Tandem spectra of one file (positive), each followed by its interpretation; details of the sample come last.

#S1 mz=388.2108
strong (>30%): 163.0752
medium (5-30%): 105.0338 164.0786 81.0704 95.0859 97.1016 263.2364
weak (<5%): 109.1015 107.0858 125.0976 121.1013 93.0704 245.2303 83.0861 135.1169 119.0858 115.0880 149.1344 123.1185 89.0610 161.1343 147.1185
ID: Ion formula C22H30NO5+; adduct and structure open. (p = 0.98). RT = 321 s.
Peak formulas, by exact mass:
  81.0704 = C6H9+
  95.0859 = C7H11+
  97.1016 = C7H13+
  105.0338 = C7H5O+
  107.0858 = C8H11+
  109.1015 = C8H13+
  163.0752 = C10H11O2+

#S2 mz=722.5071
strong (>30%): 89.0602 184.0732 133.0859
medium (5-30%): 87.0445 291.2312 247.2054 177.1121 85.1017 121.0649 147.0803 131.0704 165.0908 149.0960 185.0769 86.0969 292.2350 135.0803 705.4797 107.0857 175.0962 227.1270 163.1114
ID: Precursor ion composition C41H73NO7P+; no structure assigned. RT = 325 s.
Peak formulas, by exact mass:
  85.1017 = C6H13+
  86.0969 = C5H12N+
  87.0445 = C4H7O2+
  107.0857 = C8H11+
  121.0649 = C8H9O+
  131.0704 = C6H11O3+
  147.0803 = C10H11O+
  149.0960 = C10H13O+
  163.1114 = C11H15O+
  165.0908 = C10H13O2+
  175.0962 = C8H15O4+
  184.0732 = C5H15NO4P+
  227.1270 = C12H19O4+
  247.2054 = C17H27O+
  291.2312 = C19H31O2+

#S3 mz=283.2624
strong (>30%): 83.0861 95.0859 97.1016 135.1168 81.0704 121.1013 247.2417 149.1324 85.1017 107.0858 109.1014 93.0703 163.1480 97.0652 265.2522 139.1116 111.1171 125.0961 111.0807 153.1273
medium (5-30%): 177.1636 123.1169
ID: Ion formula C18H35O2+; adduct and structure open. (p = 1.00). RT = 326 s.
Peak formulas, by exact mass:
  81.0704 = C6H9+
  83.0861 = C6H11+
  85.1017 = C6H13+
  93.0703 = C7H9+
  95.0859 = C7H11+
  97.0652 = C6H9O+
  97.1016 = C7H13+
  107.0858 = C8H11+
  109.1014 = C8H13+
  111.0807 = C7H11O+
  111.1171 = C8H15+
  121.1013 = C9H13+
  123.1169 = C9H15+
  135.1168 = C10H15+
  139.1116 = C9H15O+
  149.1324 = C11H17+
  153.1273 = C10H17O+
  247.2417 = C18H31+ loss of 2 H2O
  265.2522 = C18H33O+ loss of H2O

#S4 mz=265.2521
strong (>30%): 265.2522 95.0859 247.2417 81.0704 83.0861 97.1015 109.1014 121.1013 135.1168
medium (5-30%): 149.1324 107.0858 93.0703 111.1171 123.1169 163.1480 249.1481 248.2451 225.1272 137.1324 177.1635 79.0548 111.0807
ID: Ion formula C18H33O+; adduct and structure open. Class: Fatty Acyls. (p = 1.00) May be an in-source fragment of S3. RT = 328 s.
Peak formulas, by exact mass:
  79.0548 = C6H7+
  81.0704 = C6H9+
  83.0861 = C6H11+
  93.0703 = C7H9+
  95.0859 = C7H11+
  97.1015 = C7H13+
  107.0858 = C8H11+
  109.1014 = C8H13+
  111.0807 = C7H11O+
  111.1171 = C8H15+
  121.1013 = C9H13+
  123.1169 = C9H15+
  135.1168 = C10H15+
  137.1324 = C10H17+
  149.1324 = C11H17+
  163.1480 = C12H19+
  177.1635 = C13H21+ loss of C5H12O
  247.2417 = C18H31+ loss of H2O
  265.2522 = precursor

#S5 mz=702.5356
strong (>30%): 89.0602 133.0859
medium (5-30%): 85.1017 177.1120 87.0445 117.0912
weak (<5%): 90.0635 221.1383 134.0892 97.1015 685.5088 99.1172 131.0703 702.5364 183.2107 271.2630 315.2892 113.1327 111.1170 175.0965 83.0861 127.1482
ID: Ion C35H76NO12+, likely [M+NH4]+ of C35H72O12; structure open. Class: Organooxygen compounds. (p = 0.92). RT = 333 s.
Peak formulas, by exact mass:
  85.1017 = C6H13+
  87.0445 = C4H7O2+
  89.0602 = C4H9O2+
  97.1015 = C7H13+
  99.1172 = C7H15+
  117.0912 = C6H13O2+
  133.0859 = C6H13O3+
  177.1120 = C8H17O4+
  221.1383 = C10H21O5+
  685.5088 = C35H73O12+ loss of NH3
  702.5364 = precursor
Structure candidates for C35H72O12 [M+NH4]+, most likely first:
  CCCCCCCCCCCCCOCCOCCOCCOCCOCCOCCOCCOCCOCCOCCOCCO, p=30%
  CC(C)CCCCCCCCCCOCCOCCOCCOCCOCCOCCOCCOCCOCCOCCOCCO, p=8%
  not listed, p=62%

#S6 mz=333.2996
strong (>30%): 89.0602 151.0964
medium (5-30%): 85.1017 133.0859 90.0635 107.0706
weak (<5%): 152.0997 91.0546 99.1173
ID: Ion formula C19H41O4+; adduct and structure open. Class: Organooxygen compounds. (p = 1.00). RT = 337 s.
Peak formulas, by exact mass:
  85.1017 = C6H13+
  107.0706 = C4H11O3+
  151.0964 = C6H15O4+

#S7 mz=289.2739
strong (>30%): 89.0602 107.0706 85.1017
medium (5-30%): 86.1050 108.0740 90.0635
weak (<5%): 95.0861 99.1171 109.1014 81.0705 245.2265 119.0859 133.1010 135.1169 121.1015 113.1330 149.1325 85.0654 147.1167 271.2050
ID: Ion C17H37O3+, likely [M+H]+ of C17H36O3; structure open. (p = 1.00). RT = 338 s.
Peak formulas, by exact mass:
  85.1017 = C6H13+
  95.0861 = C7H11+
  107.0706 = C4H11O3+
Structure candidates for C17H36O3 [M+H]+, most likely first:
  2-(2-tridecoxyethoxy)ethanol, CCCCCCCCCCCCCOCCOCCO, p=10%
  not listed, p=90%

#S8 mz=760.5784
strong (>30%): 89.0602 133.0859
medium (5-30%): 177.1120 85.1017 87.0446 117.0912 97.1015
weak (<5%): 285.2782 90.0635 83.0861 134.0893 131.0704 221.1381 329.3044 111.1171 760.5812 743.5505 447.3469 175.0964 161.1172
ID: Ion C38H82NO13+, likely [M+NH4]+ of C38H78O13; structure open. Class: Organooxygen compounds. (p = 0.97). RT = 343 s.
Peak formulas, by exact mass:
  85.1017 = C6H13+
  87.0446 = C4H7O2+
  89.0602 = C4H9O2+
  97.1015 = C7H13+
  117.0912 = C6H13O2+
  133.0859 = C6H13O3+
  177.1120 = C8H17O4+
  285.2782 = C18H37O2+
  760.5812 = precursor
Structure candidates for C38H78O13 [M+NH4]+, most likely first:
  CCCCCCCCCCCCCCOCCOCCOCCOCCOCCOCCOCCOCCOCCOCCOCCOCCO, p=30%
  not listed, p=70%

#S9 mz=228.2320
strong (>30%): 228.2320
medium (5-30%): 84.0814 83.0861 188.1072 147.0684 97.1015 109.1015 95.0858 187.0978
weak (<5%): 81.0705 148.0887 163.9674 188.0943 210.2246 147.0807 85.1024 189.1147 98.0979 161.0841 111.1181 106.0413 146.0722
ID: Ion C14H30NO+, likely [M+H]+ of C14H29NO; structure open. (p = 0.95). RT = 346 s.
Peak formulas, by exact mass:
  81.0705 = C6H9+
  83.0861 = C6H11+
  84.0814 = C5H10N+
  95.0858 = C7H11+
  97.1015 = C7H13+
  109.1015 = C8H13+
  228.2320 = precursor
Structure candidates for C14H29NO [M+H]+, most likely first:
  N-tetradecylidenehydroxylamine, CCCCCCCCCCCCCC=NO, p=19%
  not listed, p=81%

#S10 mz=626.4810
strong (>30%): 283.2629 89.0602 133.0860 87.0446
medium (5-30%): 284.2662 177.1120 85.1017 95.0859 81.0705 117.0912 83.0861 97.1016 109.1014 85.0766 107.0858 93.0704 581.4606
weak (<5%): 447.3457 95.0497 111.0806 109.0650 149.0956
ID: Best ion formula, uncertain: C32H68NO10+. (p = 0.62). RT = 351 s.
Peak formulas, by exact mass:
  81.0705 = C6H9+
  83.0861 = C6H11+
  85.1017 = C6H13+
  87.0446 = C4H7O2+
  89.0602 = C4H9O2+
  93.0704 = C7H9+
  95.0497 = C6H7O+
  95.0859 = C7H11+
  97.1016 = C7H13+
  107.0858 = C8H11+
  109.0650 = C7H9O+
  109.1014 = C8H13+
  111.0806 = C7H11O+
  117.0912 = C6H13O2+
  133.0860 = C6H13O3+
  149.0956 = C10H13O+
  177.1120 = C8H17O4+
  283.2629 = C18H35O2+
  581.4606 = C31H65O9+ loss of CH3NO
Structure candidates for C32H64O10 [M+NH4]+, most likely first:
  CCCCCCCCCCCCCCCC(=O)OCCOCCOCCOCCOCCOCCOCCOCCO, p=49%
  not listed, p=51%

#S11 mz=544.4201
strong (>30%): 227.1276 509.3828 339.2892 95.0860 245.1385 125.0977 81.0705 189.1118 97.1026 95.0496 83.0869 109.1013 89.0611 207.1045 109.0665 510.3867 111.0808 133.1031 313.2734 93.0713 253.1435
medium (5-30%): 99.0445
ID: Ion formula C30H58NO7+; adduct and structure open. (p = 0.95). RT = 354 s.
Peak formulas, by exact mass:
  81.0705 = C6H9+
  95.0496 = C6H7O+
  95.0860 = C7H11+
  99.0445 = C5H7O2+
  109.1013 = C8H13+
  111.0808 = C7H11O+
  189.1118 = C9H17O4+
  207.1045 = C15H13N+•
  227.1276 = C12H19O4+
  245.1385 = C12H21O5+
  253.1435 = C14H21O4+
  313.2734 = C19H37O3+
  339.2892 = C21H39O3+
  509.3828 = C30H53O6+ loss of H2O + NH3

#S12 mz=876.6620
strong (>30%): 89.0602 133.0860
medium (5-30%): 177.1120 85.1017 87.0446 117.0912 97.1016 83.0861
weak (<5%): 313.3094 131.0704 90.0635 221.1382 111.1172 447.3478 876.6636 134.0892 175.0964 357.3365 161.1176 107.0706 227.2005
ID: Ion C44H94NO15+, likely [M+NH4]+ of C44H90O15; structure open. Class: Organooxygen compounds. (p = 0.96). RT = 357 s.
Peak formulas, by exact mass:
  83.0861 = C6H11+
  85.1017 = C6H13+
  87.0446 = C4H7O2+
  89.0602 = C4H9O2+
  97.1016 = C7H13+
  117.0912 = C6H13O2+
  131.0704 = C6H11O3+
  133.0860 = C6H13O3+
  177.1120 = C8H17O4+
  313.3094 = C20H41O2+
  876.6636 = precursor
Structure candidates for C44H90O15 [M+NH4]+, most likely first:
  CCCCCCCCCCCCCCCCOCCOCCOCCOCCOCCOCCOCCOCCOCCOCCOCCOCCOCCOCCO, p=43%
  not listed, p=57%

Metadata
Source given for the study: environmental samples
Acquired on: Q-Exactive
Preparation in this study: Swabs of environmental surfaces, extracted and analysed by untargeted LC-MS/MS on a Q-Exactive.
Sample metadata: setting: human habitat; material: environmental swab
Dataset: MS Human Habitat Group 2
